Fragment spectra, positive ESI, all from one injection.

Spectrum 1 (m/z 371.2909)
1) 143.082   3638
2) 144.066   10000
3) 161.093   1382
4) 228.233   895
C20H39N2O4+; most likely C20H38N2O4 as [M+H]+. No structure assigned. Elutes at 413 s.
Ranked candidates for C20H38N2O4 [M+H]+: 0.23 CCCCCCCCCCCCCC(=O)NC(CCC(N)=O)C(=O)OC (in silico) | 0.77 not listed
Peak formulas, by exact mass: 143.082 = C6H11N2O2+ | 144.066 = C6H10NO3+ | 161.093 = C6H13N2O3+ | 228.233 = C14H30NO+

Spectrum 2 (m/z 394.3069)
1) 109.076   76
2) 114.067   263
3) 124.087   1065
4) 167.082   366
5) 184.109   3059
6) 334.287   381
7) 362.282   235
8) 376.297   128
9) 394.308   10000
C22H40N3O3+; most likely C22H39N3O3 as [M+H]+. No structure assigned. Elutes at 416 s.
Ranked candidates for C22H39N3O3 [M+H]+: 0.20 CCCCCCCCCCCCCC(=O)NC(Cc1cncn1C)C(=O)OC (in silico) | 0.80 not listed
Peak formulas, by exact mass: 114.067 = C4H8N3O+ | 124.087 = C6H10N3+ | 167.082 = C8H11N2O2+ | 184.109 = C8H14N3O2+ | 334.287 = C20H36N3O+ (C2H4O2 lost) | 362.282 = C21H36N3O2+ (CH4O lost) | 376.297 = C22H38N3O2+ (H2O lost) | 394.308 = C22H40N3O3+ precursor

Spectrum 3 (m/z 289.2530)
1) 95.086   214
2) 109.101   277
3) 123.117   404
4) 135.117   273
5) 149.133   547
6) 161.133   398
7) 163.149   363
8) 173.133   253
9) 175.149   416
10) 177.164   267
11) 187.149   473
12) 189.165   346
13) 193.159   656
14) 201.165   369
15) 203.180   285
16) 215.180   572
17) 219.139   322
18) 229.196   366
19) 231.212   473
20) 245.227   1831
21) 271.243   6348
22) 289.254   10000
Composition C20H33O+; not identified further. Elutes at 437 s.
Peak formulas, by exact mass: 109.101 = C8H13+ | 123.117 = C9H15+ | 135.117 = C10H15+ | 149.133 = C11H17+ | 161.133 = C12H17+ | 163.149 = C12H19+ | 175.149 = C13H19+ | 177.164 = C13H21+ | 187.149 = C14H19+ | 189.165 = C14H21+ | 193.159 = C13H21O+ (C7H12 lost) | 201.165 = C15H21+ (C5H12O lost) | 203.180 = C15H23+ (C5H10O lost) | 215.180 = C16H23+ (C4H10O lost) | 229.196 = C17H25+ (C3H8O lost) | 231.212 = C17H27+ (C3H6O lost) | 245.227 = C18H29+ (C2H4O lost) | 271.243 = C20H31+ (H2O lost) | 289.254 = C20H33O+ precursor

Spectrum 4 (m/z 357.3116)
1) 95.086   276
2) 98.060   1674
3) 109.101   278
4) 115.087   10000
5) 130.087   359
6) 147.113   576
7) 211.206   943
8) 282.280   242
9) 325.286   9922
Composition C20H41N2O3+; not identified further. Elutes at 450 s.
Peak formulas, by exact mass: 98.060 = C5H8NO+ | 115.087 = C5H11N2O+ | 147.113 = C6H15N2O2+ | 211.206 = C14H27O+ | 325.286 = C19H37N2O2+ (CH4O lost)

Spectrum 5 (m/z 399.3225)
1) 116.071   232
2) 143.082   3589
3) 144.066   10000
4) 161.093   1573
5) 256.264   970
C22H43N2O4+; most likely C22H42N2O4 as [M+H]+. No structure assigned. Elutes at 491 s.
Ranked candidates for C22H42N2O4 [M+H]+: 0.07 2-(hexadecanoylamino)-5-(methylamino)-5-oxopentanoic acid, CCCCCCCCCCCCCCCC(=O)NC(CCC(=O)NC)C(=O)O | 0.07 methyl (2S)-5-amino-2-(hexadecanoylamino)-5-oxopentanoate, CCCCCCCCCCCCCCCC(=O)NC(CCC(N)=O)C(=O)OC | 0.86 not listed
Peak formulas, by exact mass: 143.082 = C6H11N2O2+ | 144.066 = C6H10NO3+ | 161.093 = C6H13N2O3+ | 256.264 = C16H34NO+

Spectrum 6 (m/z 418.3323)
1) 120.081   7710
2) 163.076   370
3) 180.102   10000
C26H44NO3+; most likely C26H43NO3 as [M+H]+. No structure assigned. Elutes at 663 s.
Ranked candidates for C26H43NO3 [M+H]+: 0.24 methyl (2S)-2-(hexadecanoylamino)-3-phenylpropanoate, CCCCCCCCCCCCCCCC(=O)NC(Cc1ccccc1)C(=O)OC (in silico) | 0.76 not listed
Peak formulas, by exact mass: 120.081 = C8H10N+ | 180.102 = C10H14NO2+

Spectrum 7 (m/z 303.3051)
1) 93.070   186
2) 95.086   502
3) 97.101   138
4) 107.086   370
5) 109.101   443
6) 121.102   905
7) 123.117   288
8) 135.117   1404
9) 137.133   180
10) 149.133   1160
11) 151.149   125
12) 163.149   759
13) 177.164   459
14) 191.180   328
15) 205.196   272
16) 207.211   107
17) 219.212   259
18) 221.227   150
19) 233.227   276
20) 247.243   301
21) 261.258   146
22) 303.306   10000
Composition C22H39+; not identified further. Elutes at 825 s.
Peak formulas, by exact mass: 93.070 = C7H9+ | 95.086 = C7H11+ | 97.101 = C7H13+ | 107.086 = C8H11+ | 109.101 = C8H13+ | 121.102 = C9H13+ | 123.117 = C9H15+ | 135.117 = C10H15+ | 137.133 = C10H17+ | 149.133 = C11H17+ | 151.149 = C11H19+ | 163.149 = C12H19+ | 177.164 = C13H21+ | 191.180 = C14H23+ | 205.196 = C15H25+ (C7H14 lost) | 207.211 = C15H27+ (C7H12 lost) | 219.212 = C16H27+ (C6H12 lost) | 221.227 = C16H29+ (C6H10 lost) | 233.227 = C17H29+ (C5H10 lost) | 247.243 = C18H31+ (C4H8 lost) | 261.258 = C19H33+ (C3H6 lost) | 303.306 = C22H39+ precursor

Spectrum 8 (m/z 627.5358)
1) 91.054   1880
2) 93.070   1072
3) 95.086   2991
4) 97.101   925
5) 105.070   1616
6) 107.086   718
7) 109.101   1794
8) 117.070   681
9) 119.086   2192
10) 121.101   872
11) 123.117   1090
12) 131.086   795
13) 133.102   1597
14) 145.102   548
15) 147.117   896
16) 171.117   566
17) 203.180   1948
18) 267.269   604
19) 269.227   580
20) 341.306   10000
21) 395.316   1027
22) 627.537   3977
Composition C41H71O4+; not identified further. Elutes at 1011 s.
Peak formulas, by exact mass: 91.054 = C7H7+ | 93.070 = C7H9+ | 95.086 = C7H11+ | 97.101 = C7H13+ | 105.070 = C8H9+ | 107.086 = C8H11+ | 109.101 = C8H13+ | 117.070 = C9H9+ | 119.086 = C9H11+ | 121.101 = C9H13+ | 123.117 = C9H15+ | 131.086 = C10H11+ | 133.102 = C10H13+ | 145.102 = C11H13+ | 147.117 = C11H15+ | 171.117 = C13H15+ | 203.180 = C15H23+ | 267.269 = C18H35O+ | 269.227 = C20H29+ | 341.306 = C21H41O3+ | 395.316 = C24H43O4+ | 627.537 = C41H71O4+ precursor

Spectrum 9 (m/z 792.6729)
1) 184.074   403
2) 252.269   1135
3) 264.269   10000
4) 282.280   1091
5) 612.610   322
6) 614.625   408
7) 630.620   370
C48H90NO7+; most likely C48H91NO8 as [M+H-H2O]+. No structure assigned. Class: Sphingolipids. Elutes at 1169 s.
Peak formulas, by exact mass: 252.269 = C17H34N+ | 264.269 = C18H34N+ | 282.280 = C18H36NO+ | 614.625 = C42H80NO+

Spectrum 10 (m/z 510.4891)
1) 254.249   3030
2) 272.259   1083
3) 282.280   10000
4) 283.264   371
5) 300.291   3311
C32H64NO3+; most likely C32H63NO3 as [M+H]+. No structure assigned. Elutes at 1231 s.
Ranked candidates for C32H63NO3 [M+H]+: 0.24 2-(hexadecanoylamino)ethyl tetradecanoate, CCCCCCCCCCCCCCCC(=O)NCCOC(=O)CCCCCCCCCCCCC | 0.06 N-(2-hydroxyethyl)-N-tetradecanoylhexadecanamide, CCCCCCCCCCCCCCCC(=O)N(CCO)C(=O)CCCCCCCCCCCCC | 0.03 CCCCCCCCCCCCCCCC(=O)OCCNC(=O)CCCCCCCCCCCCC (in silico) | 0.67 not listed
Peak formulas, by exact mass: 254.249 = C16H32NO+ | 272.259 = C16H34NO2+ | 282.280 = C18H36NO+ | 300.291 = C18H38NO2+

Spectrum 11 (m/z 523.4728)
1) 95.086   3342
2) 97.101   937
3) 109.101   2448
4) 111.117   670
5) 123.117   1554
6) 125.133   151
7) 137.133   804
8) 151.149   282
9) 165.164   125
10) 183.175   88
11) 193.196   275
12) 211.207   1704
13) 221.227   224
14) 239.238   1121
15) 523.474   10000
Composition C33H63O4+; not identified further. Elutes at 1307 s.
Peak formulas, by exact mass: 95.086 = C7H11+ | 97.101 = C7H13+ | 109.101 = C8H13+ | 111.117 = C8H15+ | 123.117 = C9H15+ | 125.133 = C9H17+ | 137.133 = C10H17+ | 151.149 = C11H19+ | 193.196 = C14H25+ | 211.207 = C14H27O+ | 221.227 = C16H29+ | 239.238 = C16H31O+ | 523.474 = C33H63O4+ precursor

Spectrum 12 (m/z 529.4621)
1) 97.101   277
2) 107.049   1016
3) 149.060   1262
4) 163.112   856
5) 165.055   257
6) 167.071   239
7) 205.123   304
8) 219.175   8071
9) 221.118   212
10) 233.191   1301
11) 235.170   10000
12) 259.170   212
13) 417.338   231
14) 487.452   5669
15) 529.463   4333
Ion formula probably C35H61O3+. Elutes at 1336 s.
Ranked candidates for C35H60O3 [M+H]+: 0.12 CCCCCCCCCCCCCCCCCCOC(=O)C=Cc1cc(C(C)(C)C)c(O)c(C(C)(C)C)c1 | 0.88 not listed
Peak formulas, by exact mass: 107.049 = C7H7O+ | 149.060 = C9H9O2+ | 163.112 = C11H15O+ | 219.175 = C15H23O+ | 233.191 = C16H25O+ | 235.170 = C15H23O2+ | 487.452 = C33H59O2+ (C2H2O lost) | 529.463 = C35H61O3+ precursor

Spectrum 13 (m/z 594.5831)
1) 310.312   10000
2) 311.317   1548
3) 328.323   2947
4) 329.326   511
C38H76NO3+; most likely C38H75NO3 as [M+H]+. No structure assigned. Class: Fatty Acyls. Elutes at 1456 s.
Ranked candidates for C38H75NO3 [M+H]+: 0.18 2-(octadecanoylamino)ethyl octadecanoate, CCCCCCCCCCCCCCCCCC(=O)NCCOC(=O)CCCCCCCCCCCCCCCCC | 0.03 N-(2-hydroxyethyl)-N-octadecanoyloctadecanamide, CCCCCCCCCCCCCCCCCC(=O)N(CCO)C(=O)CCCCCCCCCCCCCCCCC | 0.79 not listed
Peak formulas, by exact mass: 310.312 = C20H40NO+ | 328.323 = C20H42NO2+

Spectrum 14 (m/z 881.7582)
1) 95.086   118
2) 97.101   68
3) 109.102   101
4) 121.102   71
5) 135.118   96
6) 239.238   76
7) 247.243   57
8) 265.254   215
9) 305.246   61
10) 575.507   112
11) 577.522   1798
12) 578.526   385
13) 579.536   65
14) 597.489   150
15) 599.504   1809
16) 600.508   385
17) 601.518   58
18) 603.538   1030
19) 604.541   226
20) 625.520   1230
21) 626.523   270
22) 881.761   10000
C55H102NaO6+; most likely C55H102O6 as [M+Na]+. No structure assigned. Elutes at 1682 s.
Peak formulas, by exact mass: 95.086 = C7H11+ | 109.102 = C8H13+ | 135.118 = C10H15+ | 239.238 = C16H31O+ | 265.254 = C18H33O+ | 577.522 = C37H69O4+ | 603.538 = C39H71O4+ | 625.520 = C39H70NaO4+ | 881.761 = C55H102NaO6+ precursor

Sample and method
Organism: Homo sapiens
Instrument: LTQ Velos ETD
Run details: clinical group: reference population, no known metabolic disease; method: LC-MS/MS lipidomics, positive mode; material: cerebrospinal fluid
Project: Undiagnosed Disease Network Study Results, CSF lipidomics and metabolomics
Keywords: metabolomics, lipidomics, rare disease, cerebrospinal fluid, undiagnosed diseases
